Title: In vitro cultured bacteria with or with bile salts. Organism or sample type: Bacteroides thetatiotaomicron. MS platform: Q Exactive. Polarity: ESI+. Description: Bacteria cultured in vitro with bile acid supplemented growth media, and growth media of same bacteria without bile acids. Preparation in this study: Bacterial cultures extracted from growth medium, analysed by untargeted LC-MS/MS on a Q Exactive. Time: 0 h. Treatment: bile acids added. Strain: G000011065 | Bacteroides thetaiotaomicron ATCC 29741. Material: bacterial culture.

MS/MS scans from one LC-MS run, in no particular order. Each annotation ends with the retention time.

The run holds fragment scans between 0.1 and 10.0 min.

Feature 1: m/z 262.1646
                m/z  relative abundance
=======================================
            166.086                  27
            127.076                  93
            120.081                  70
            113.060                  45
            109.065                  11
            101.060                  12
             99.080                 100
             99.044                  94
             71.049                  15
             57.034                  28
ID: Composition C12H24NO5+; not identified further. tR 2.9 min.
Assigned peaks: m/z 57.034 C3H5O+ | m/z 71.049 C4H7O+ | m/z 99.044 C5H7O2+ | m/z 99.080 C6H11O+ | m/z 101.060 C5H9O2+ | m/z 109.065 C7H9O+ | m/z 113.060 C6H9O2+ | m/z 127.076 C7H11O2+ | m/z 166.086 C9H12NO2+ loss of C3H12O3

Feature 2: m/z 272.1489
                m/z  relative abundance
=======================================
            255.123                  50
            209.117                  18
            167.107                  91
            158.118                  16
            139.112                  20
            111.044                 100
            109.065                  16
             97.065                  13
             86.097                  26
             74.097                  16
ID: Composition C13H22NO5+; not identified further. tR 2.8 min.
Assigned peaks: m/z 97.065 C6H9O+ | m/z 109.065 C7H9O+ | m/z 111.044 C6H7O2+ | m/z 139.112 C9H15O+ | m/z 158.118 C8H16NO2+ | m/z 167.107 C10H15O2+ | m/z 209.117 C12H17O3+ loss of CH5NO2 | m/z 255.123 C13H19O5+ loss of NH3

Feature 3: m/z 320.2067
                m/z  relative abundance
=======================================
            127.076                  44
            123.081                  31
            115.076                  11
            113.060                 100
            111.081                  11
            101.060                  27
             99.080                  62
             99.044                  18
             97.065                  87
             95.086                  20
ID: Likely formula C15H26O6 ([M+NH4]+, ion C15H30NO6+). tR 3.3 min.
Assigned peaks: m/z 95.086 C7H11+ | m/z 97.065 C6H9O+ | m/z 99.044 C5H7O2+ | m/z 99.080 C6H11O+ | m/z 101.060 C5H9O2+ | m/z 111.081 C7H11O+ | m/z 113.060 C6H9O2+ | m/z 115.076 C6H11O2+ | m/z 123.081 C8H11O+ | m/z 127.076 C7H11O2+
Possible structures for C15H26O6 [M+NH4]+ (probability): CC1(C)OCC(C2OC(C)(C)OC2C2COC(C)(C)O2)O1 (15%) | not listed (85%)

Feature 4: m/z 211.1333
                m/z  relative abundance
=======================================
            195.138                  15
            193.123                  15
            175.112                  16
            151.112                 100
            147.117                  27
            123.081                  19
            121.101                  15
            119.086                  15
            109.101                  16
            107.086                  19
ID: Composition C12H19O3+; not identified further. tR 3.7 min.
Assigned peaks: m/z 107.086 C8H11+ | m/z 109.101 C8H13+ | m/z 119.086 C9H11+ loss of C3H8O3 | m/z 121.101 C9H13+ loss of C3H6O3 | m/z 123.081 C8H11O+ loss of C4H8O2 | m/z 147.117 C11H15+ loss of CH2O2 + H2O | m/z 151.112 C10H15O+ loss of C2H4O2 | m/z 175.112 C12H15O+ loss of 2 H2O | m/z 193.123 C12H17O2+ loss of H2O

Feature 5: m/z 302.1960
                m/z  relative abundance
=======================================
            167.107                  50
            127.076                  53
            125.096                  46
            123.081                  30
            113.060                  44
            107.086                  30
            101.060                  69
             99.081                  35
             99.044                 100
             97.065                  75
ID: Composition C15H28NO5+; not identified further. tR 4.0 min.
Assigned peaks: m/z 97.065 C6H9O+ | m/z 99.044 C5H7O2+ | m/z 99.081 C6H11O+ | m/z 101.060 C5H9O2+ | m/z 107.086 C8H11+ | m/z 113.060 C6H9O2+ | m/z 123.081 C8H11O+ | m/z 125.096 C8H13O+ | m/z 127.076 C7H11O2+ | m/z 167.107 C10H15O2+

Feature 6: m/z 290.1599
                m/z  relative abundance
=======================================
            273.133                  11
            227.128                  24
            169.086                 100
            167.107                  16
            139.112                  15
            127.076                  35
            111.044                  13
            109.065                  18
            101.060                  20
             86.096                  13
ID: Composition C13H24NO6+; not identified further. tR 2.4 min.
Assigned peaks: m/z 101.060 C5H9O2+ | m/z 109.065 C7H9O+ | m/z 111.044 C6H7O2+ | m/z 127.076 C7H11O2+ | m/z 139.112 C9H15O+ | m/z 167.107 C10H15O2+ | m/z 169.086 C9H13O3+ | m/z 227.128 C12H19O4+ loss of CH5NO2 | m/z 273.133 C13H21O6+ loss of NH3

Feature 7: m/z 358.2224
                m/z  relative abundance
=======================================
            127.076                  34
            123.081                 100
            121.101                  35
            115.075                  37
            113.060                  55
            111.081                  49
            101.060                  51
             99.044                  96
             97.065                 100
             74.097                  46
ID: Ion formula probably C18H32NO6+. tR 3.7 min.
Assigned peaks: m/z 97.065 C6H9O+ | m/z 99.044 C5H7O2+ | m/z 101.060 C5H9O2+ | m/z 111.081 C7H11O+ | m/z 113.060 C6H9O2+ | m/z 115.075 C6H11O2+ | m/z 121.101 C9H13+ | m/z 123.081 C8H11O+ | m/z 127.076 C7H11O2+

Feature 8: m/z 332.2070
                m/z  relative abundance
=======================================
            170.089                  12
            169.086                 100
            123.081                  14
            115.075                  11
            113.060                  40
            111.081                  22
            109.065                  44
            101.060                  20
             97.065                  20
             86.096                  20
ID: Composition C16H30NO6+; not identified further. tR 3.0 min.
Assigned peaks: m/z 97.065 C6H9O+ | m/z 101.060 C5H9O2+ | m/z 109.065 C7H9O+ | m/z 111.081 C7H11O+ | m/z 113.060 C6H9O2+ | m/z 115.075 C6H11O2+ | m/z 123.081 C8H11O+ | m/z 169.086 C9H13O3+

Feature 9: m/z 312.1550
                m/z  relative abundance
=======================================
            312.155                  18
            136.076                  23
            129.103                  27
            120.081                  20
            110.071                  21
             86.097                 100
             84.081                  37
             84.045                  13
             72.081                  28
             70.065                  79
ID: Composition C14H22N3O5+; not identified further. Another ion of the same compound would help confirm this. tR 1.5 min.
Assigned peaks: m/z 70.065 C4H8N+ | m/z 72.081 C4H10N+ | m/z 84.045 C4H6NO+ | m/z 84.081 C5H10N+ | m/z 86.097 C5H12N+ | m/z 110.071 C5H8N3+ | m/z 120.081 C8H10N+ | m/z 129.103 C6H13N2O+ | m/z 136.076 C8H10NO+ | m/z 312.155 C14H22N3O5+ (precursor)

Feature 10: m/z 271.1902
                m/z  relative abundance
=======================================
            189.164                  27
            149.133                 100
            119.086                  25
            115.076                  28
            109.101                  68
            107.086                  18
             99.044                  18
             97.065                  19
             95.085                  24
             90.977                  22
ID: Likely formula C15H26O4 ([M+H]+, ion C15H27O4+). tR 4.0 min.
Assigned peaks: m/z 95.085 C7H11+ | m/z 97.065 C6H9O+ | m/z 99.044 C5H7O2+ | m/z 107.086 C8H11+ | m/z 109.101 C8H13+ | m/z 115.076 C6H11O2+ | m/z 119.086 C9H11+ | m/z 149.133 C11H17+ | m/z 189.164 C14H21+ loss of CH6O4

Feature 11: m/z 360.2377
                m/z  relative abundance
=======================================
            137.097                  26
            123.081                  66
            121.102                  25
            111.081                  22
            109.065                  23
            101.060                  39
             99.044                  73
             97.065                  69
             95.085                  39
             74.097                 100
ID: Composition C18H34NO6+; not identified further. tR 3.5 min.
Assigned peaks: m/z 95.085 C7H11+ | m/z 97.065 C6H9O+ | m/z 99.044 C5H7O2+ | m/z 101.060 C5H9O2+ | m/z 109.065 C7H9O+ | m/z 111.081 C7H11O+ | m/z 121.102 C9H13+ | m/z 123.081 C8H11O+ | m/z 137.097 C9H13O+

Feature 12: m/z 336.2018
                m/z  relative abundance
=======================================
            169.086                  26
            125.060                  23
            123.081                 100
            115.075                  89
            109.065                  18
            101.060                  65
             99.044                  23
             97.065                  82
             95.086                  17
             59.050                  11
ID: Composition C15H30NO7+; not identified further. tR 2.9 min.
Assigned peaks: m/z 59.050 C3H7O+ | m/z 95.086 C7H11+ | m/z 97.065 C6H9O+ | m/z 99.044 C5H7O2+ | m/z 101.060 C5H9O2+ | m/z 109.065 C7H9O+ | m/z 115.075 C6H11O2+ | m/z 123.081 C8H11O+ | m/z 125.060 C7H9O2+ | m/z 169.086 C9H13O3+

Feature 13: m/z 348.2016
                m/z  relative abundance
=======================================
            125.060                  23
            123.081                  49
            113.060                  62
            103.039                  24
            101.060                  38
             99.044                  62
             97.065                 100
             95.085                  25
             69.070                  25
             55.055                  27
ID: Composition C16H30NO7+; not identified further. tR 3.5 min.
Assigned peaks: m/z 55.055 C4H7+ | m/z 69.070 C5H9+ | m/z 95.085 C7H11+ | m/z 97.065 C6H9O+ | m/z 99.044 C5H7O2+ | m/z 101.060 C5H9O2+ | m/z 103.039 C4H7O3+ | m/z 113.060 C6H9O2+ | m/z 123.081 C8H11O+ | m/z 125.060 C7H9O2+

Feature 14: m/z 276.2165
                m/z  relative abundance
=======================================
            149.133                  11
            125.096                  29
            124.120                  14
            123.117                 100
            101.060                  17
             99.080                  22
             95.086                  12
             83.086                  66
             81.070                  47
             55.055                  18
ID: Likely formula C14H26O4 ([M+NH4]+, ion C14H30NO4+). tR 4.1 min.
Assigned peaks: m/z 55.055 C4H7+ | m/z 81.070 C6H9+ | m/z 83.086 C6H11+ | m/z 95.086 C7H11+ | m/z 99.080 C6H11O+ | m/z 101.060 C5H9O2+ | m/z 123.117 C9H15+ | m/z 125.096 C8H13O+ | m/z 149.133 C11H17+

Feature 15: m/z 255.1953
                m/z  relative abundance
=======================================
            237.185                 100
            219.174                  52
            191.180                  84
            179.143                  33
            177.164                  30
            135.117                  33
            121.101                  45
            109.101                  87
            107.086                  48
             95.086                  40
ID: Composition C15H27O3+; not identified further. tR 4.5 min.
Assigned peaks: m/z 95.086 C7H11+ | m/z 107.086 C8H11+ | m/z 109.101 C8H13+ | m/z 121.101 C9H13+ | m/z 135.117 C10H15+ | m/z 177.164 C13H21+ loss of C2H6O3 | m/z 179.143 C12H19O+ loss of C3H8O2 | m/z 191.180 C14H23+ loss of CH2O2 + H2O | m/z 219.174 C15H23O+ loss of 2 H2O | m/z 237.185 C15H25O2+ loss of H2O

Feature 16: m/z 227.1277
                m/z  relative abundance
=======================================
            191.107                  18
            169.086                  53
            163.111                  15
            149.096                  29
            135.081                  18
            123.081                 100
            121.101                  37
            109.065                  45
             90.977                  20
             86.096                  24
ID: Precursor ion composition C12H19O4+; no structure assigned. tR 3.1 min.
Assigned peaks: m/z 109.065 C7H9O+ | m/z 121.101 C9H13+ | m/z 123.081 C8H11O+ | m/z 135.081 C9H11O+ loss of C3H8O3 | m/z 149.096 C10H13O+ loss of C2H6O3 | m/z 163.111 C11H15O+ loss of CH2O2 + H2O | m/z 169.086 C9H13O3+ loss of C3H6O | m/z 191.107 C12H15O2+ loss of 2 H2O

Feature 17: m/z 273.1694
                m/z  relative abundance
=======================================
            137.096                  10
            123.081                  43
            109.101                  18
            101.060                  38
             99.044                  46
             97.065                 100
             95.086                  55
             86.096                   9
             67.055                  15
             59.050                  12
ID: Composition C14H25O5+; not identified further. tR 3.1 min.
Assigned peaks: m/z 59.050 C3H7O+ | m/z 67.055 C5H7+ | m/z 95.086 C7H11+ | m/z 97.065 C6H9O+ | m/z 99.044 C5H7O2+ | m/z 101.060 C5H9O2+ | m/z 109.101 C8H13+ | m/z 123.081 C8H11O+ | m/z 137.096 C9H13O+

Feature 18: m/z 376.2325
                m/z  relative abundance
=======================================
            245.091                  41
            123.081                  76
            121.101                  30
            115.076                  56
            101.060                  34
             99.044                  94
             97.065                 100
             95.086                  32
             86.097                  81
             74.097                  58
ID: Composition C18H34NO7+; not identified further. tR 3.2 min.
Assigned peaks: m/z 95.086 C7H11+ | m/z 97.065 C6H9O+ | m/z 99.044 C5H7O2+ | m/z 101.060 C5H9O2+ | m/z 115.076 C6H11O2+ | m/z 121.101 C9H13+ | m/z 123.081 C8H11O+

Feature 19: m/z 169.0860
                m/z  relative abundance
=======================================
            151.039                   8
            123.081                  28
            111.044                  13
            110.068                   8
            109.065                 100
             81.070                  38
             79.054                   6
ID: Composition C9H13O3+; not identified further. tR 2.4 min.
Assigned peaks: m/z 79.054 C6H7+ loss of C3H6O3 | m/z 81.070 C6H9+ loss of C3H4O3 | m/z 109.065 C7H9O+ loss of C2H4O2 | m/z 111.044 C6H7O2+ loss of C3H6O | m/z 123.081 C8H11O+ loss of CH2O2

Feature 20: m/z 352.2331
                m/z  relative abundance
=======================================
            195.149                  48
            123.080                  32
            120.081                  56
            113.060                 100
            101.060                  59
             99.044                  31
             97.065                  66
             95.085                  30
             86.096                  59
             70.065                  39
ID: Composition C16H34NO7+; not identified further. tR 2.9 min.
Assigned peaks: m/z 95.085 C7H11+ | m/z 97.065 C6H9O+ | m/z 99.044 C5H7O2+ | m/z 101.060 C5H9O2+ | m/z 113.060 C6H9O2+ | m/z 123.080 C8H11O+

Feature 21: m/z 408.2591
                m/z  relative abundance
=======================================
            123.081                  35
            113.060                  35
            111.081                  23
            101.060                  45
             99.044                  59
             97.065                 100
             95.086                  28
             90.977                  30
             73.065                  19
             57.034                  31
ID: Likely formula C19H34O8 ([M+NH4]+, ion C19H38NO8+). tR 3.9 min.
Assigned peaks: m/z 57.034 C3H5O+ | m/z 73.065 C4H9O+ | m/z 95.086 C7H11+ | m/z 97.065 C6H9O+ | m/z 99.044 C5H7O2+ | m/z 101.060 C5H9O2+ | m/z 111.081 C7H11O+ | m/z 113.060 C6H9O2+ | m/z 123.081 C8H11O+

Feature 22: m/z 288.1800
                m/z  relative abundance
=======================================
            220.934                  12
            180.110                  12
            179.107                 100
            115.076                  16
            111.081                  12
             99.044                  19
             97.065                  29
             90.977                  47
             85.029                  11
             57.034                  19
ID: Likely formula C14H22O5 ([M+NH4]+, ion C14H26NO5+). tR 3.9 min.
Assigned peaks: m/z 57.034 C3H5O+ | m/z 85.029 C4H5O2+ | m/z 97.065 C6H9O+ | m/z 99.044 C5H7O2+ | m/z 111.081 C7H11O+ | m/z 115.076 C6H11O2+ | m/z 179.107 C11H15O2+

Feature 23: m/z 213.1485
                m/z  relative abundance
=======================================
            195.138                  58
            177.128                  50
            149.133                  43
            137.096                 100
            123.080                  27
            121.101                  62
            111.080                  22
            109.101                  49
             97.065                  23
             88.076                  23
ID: Composition C12H21O3+; not identified further. tR 3.6 min.
Assigned peaks: m/z 97.065 C6H9O+ | m/z 109.101 C8H13+ | m/z 111.080 C7H11O+ | m/z 121.101 C9H13+ loss of C3H8O3 | m/z 123.080 C8H11O+ loss of C4H10O2 | m/z 137.096 C9H13O+ loss of C3H8O2 | m/z 149.133 C11H17+ loss of CH2O2 + H2O | m/z 177.128 C12H17O+ loss of 2 H2O | m/z 195.138 C12H19O2+ loss of H2O

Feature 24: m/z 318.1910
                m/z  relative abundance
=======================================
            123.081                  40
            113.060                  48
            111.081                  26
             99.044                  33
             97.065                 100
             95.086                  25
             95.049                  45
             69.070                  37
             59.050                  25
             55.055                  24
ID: Composition C15H28NO6+; not identified further. tR 4.2 min.
Assigned peaks: m/z 55.055 C4H7+ | m/z 59.050 C3H7O+ | m/z 69.070 C5H9+ | m/z 95.049 C6H7O+ | m/z 95.086 C7H11+ | m/z 97.065 C6H9O+ | m/z 99.044 C5H7O2+ | m/z 111.081 C7H11O+ | m/z 113.060 C6H9O2+ | m/z 123.081 C8H11O+

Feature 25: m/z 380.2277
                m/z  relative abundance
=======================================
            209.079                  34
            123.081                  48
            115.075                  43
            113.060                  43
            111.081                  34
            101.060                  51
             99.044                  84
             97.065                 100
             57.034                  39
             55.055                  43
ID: Likely formula C17H30O8 ([M+NH4]+, ion C17H34NO8+). tR 3.3 min.
Assigned peaks: m/z 55.055 C4H7+ | m/z 57.034 C3H5O+ | m/z 97.065 C6H9O+ | m/z 99.044 C5H7O2+ | m/z 101.060 C5H9O2+ | m/z 111.081 C7H11O+ | m/z 113.060 C6H9O2+ | m/z 115.075 C6H11O2+ | m/z 123.081 C8H11O+

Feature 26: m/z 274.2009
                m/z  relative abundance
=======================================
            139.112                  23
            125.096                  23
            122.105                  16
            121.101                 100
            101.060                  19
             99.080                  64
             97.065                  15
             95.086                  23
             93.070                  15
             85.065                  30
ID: Composition C14H28NO4+; not identified further. tR 4.0 min.
Assigned peaks: m/z 85.065 C5H9O+ | m/z 93.070 C7H9+ | m/z 95.086 C7H11+ | m/z 97.065 C6H9O+ | m/z 99.080 C6H11O+ | m/z 101.060 C5H9O2+ | m/z 121.101 C9H13+ | m/z 125.096 C8H13O+ | m/z 139.112 C9H15O+

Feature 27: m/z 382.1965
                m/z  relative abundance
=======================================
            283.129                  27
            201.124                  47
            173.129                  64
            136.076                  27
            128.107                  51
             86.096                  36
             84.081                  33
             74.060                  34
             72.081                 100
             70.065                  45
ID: Likely formula C18H27N3O6 ([M+H]+, ion C18H28N3O6+). Class: Polypeptides. tR 1.4 min.
Assigned peaks: m/z 70.065 C4H8N+ | m/z 72.081 C4H10N+ | m/z 74.060 C3H8NO+ | m/z 84.081 C5H10N+ | m/z 86.096 C5H12N+ | m/z 128.107 C7H14NO+ | m/z 136.076 C8H10NO+ | m/z 173.129 C8H17N2O2+ | m/z 201.124 C9H17N2O3+ | m/z 283.129 C13H19N2O5+ loss of C5H9NO
Possible structures for C18H27N3O6 [M+H]+ (probability): Val-Thr-Tyr, CC(C)C(N)C(=O)NC(C(=O)NC(Cc1ccc(O)cc1)C(=O)O)C(C)O (52%) | Thr-Val-Tyr, CC(C)C(NC(=O)C(N)C(C)O)C(=O)NC(Cc1ccc(O)cc1)C(=O)O (3%) | not listed (45%)

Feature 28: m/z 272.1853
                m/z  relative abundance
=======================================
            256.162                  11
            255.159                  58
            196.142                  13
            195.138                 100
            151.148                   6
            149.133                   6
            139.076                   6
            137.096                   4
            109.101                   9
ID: Composition C14H26NO4+; not identified further. tR 4.3 min.
Assigned peaks: m/z 109.101 C8H13+ | m/z 137.096 C9H13O+ | m/z 139.076 C8H11O2+ | m/z 149.133 C11H17+ | m/z 151.148 C11H19+ | m/z 195.138 C12H19O2+ loss of C2H7NO2 | m/z 255.159 C14H23O4+ loss of NH3

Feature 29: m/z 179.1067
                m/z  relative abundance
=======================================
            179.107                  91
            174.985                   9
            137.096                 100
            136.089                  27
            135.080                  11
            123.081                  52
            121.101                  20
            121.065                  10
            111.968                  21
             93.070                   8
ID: Composition C11H15O2+; not identified further. tR 3.9 min.
Assigned peaks: m/z 93.070 C7H9+ loss of C4H6O2 | m/z 121.065 C8H9O+ loss of C3H6O | m/z 121.101 C9H13+ loss of C2H2O2 | m/z 123.081 C8H11O+ loss of C3H4O | m/z 135.080 C9H11O+ loss of C2H4O | m/z 136.089 C9H12O+• | m/z 137.096 C9H13O+ loss of C2H2O | m/z 179.107 C11H15O2+ (precursor)

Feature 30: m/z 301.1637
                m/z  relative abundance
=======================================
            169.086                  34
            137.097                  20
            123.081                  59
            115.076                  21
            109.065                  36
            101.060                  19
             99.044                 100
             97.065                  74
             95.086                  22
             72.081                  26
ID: Composition C15H25O6+; not identified further. tR 3.6 min.
Assigned peaks: m/z 95.086 C7H11+ | m/z 97.065 C6H9O+ | m/z 99.044 C5H7O2+ | m/z 101.060 C5H9O2+ | m/z 109.065 C7H9O+ | m/z 115.076 C6H11O2+ | m/z 123.081 C8H11O+ | m/z 137.097 C9H13O+ | m/z 169.086 C9H13O3+

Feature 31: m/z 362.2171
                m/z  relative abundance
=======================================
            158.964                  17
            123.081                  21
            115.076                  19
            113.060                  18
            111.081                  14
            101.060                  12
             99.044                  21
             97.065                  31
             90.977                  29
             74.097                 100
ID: Composition C17H32NO7+; not identified further. tR 3.5 min.
Assigned peaks: m/z 97.065 C6H9O+ | m/z 99.044 C5H7O2+ | m/z 101.060 C5H9O2+ | m/z 111.081 C7H11O+ | m/z 113.060 C6H9O2+ | m/z 115.076 C6H11O2+ | m/z 123.081 C8H11O+

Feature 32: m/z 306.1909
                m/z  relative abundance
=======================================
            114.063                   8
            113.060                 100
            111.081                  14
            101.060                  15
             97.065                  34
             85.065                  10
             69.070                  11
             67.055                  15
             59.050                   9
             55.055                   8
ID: Likely formula C14H24O6 ([M+NH4]+, ion C14H28NO6+). tR 3.5 min.
Assigned peaks: m/z 55.055 C4H7+ | m/z 59.050 C3H7O+ | m/z 67.055 C5H7+ | m/z 69.070 C5H9+ | m/z 85.065 C5H9O+ | m/z 97.065 C6H9O+ | m/z 101.060 C5H9O2+ | m/z 111.081 C7H11O+ | m/z 113.060 C6H9O2+

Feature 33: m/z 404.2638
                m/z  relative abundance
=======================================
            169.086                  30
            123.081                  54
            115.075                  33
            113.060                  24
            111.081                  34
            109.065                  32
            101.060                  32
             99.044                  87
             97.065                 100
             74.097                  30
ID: Composition C20H38NO7+; not identified further. tR 3.7 min.
Assigned peaks: m/z 97.065 C6H9O+ | m/z 99.044 C5H7O2+ | m/z 101.060 C5H9O2+ | m/z 109.065 C7H9O+ | m/z 111.081 C7H11O+ | m/z 113.060 C6H9O2+ | m/z 115.075 C6H11O2+ | m/z 123.081 C8H11O+ | m/z 169.086 C9H13O3+

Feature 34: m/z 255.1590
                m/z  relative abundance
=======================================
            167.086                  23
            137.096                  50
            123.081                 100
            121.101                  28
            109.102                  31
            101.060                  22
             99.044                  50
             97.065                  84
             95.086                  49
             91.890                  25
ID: Composition C14H23O4+; not identified further. tR 3.4 min.
Assigned peaks: m/z 95.086 C7H11+ | m/z 97.065 C6H9O+ | m/z 99.044 C5H7O2+ | m/z 101.060 C5H9O2+ | m/z 109.102 C8H13+ | m/z 121.101 C9H13+ | m/z 123.081 C8H11O+ | m/z 137.096 C9H13O+ | m/z 167.086 C13H11+ loss of CH12O4

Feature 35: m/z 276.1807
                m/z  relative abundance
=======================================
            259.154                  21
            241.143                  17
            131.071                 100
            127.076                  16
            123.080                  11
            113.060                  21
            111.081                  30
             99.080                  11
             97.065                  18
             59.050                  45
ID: Composition C13H26NO5+; not identified further. tR 3.1 min.
Assigned peaks: m/z 59.050 C3H7O+ | m/z 97.065 C6H9O+ | m/z 99.080 C6H11O+ | m/z 111.081 C7H11O+ | m/z 113.060 C6H9O2+ | m/z 123.080 C8H11O+ | m/z 127.076 C7H11O2+ | m/z 131.071 C6H11O3+ | m/z 241.143 C13H21O4+ loss of H2O + NH3 | m/z 259.154 C13H23O5+ loss of NH3

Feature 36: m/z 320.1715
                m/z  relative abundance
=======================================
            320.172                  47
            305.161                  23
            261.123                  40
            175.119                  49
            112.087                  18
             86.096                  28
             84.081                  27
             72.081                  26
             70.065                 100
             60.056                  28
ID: Formula C15H21N5O3 ([M+H]+), rings plus double bonds: 8. No structure assigned. tR 0.4 min.
Assigned peaks: m/z 70.065 C4H8N+ | m/z 72.081 C4H10N+ | m/z 84.081 C5H10N+ | m/z 86.096 C5H12N+ | m/z 112.087 C5H10N3+ | m/z 175.119 C6H15N4O2+ | m/z 261.123 C14H17N2O3+ loss of CH5N3 | m/z 320.172 C15H22N5O3+ (precursor)

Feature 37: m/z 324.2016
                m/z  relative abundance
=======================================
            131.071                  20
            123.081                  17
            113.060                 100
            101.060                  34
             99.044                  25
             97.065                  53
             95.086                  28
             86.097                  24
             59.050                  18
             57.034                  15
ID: Composition C14H30NO7+; not identified further. tR 2.8 min.
Assigned peaks: m/z 57.034 C3H5O+ | m/z 59.050 C3H7O+ | m/z 95.086 C7H11+ | m/z 97.065 C6H9O+ | m/z 99.044 C5H7O2+ | m/z 101.060 C5H9O2+ | m/z 113.060 C6H9O2+ | m/z 123.081 C8H11O+ | m/z 131.071 C6H11O3+
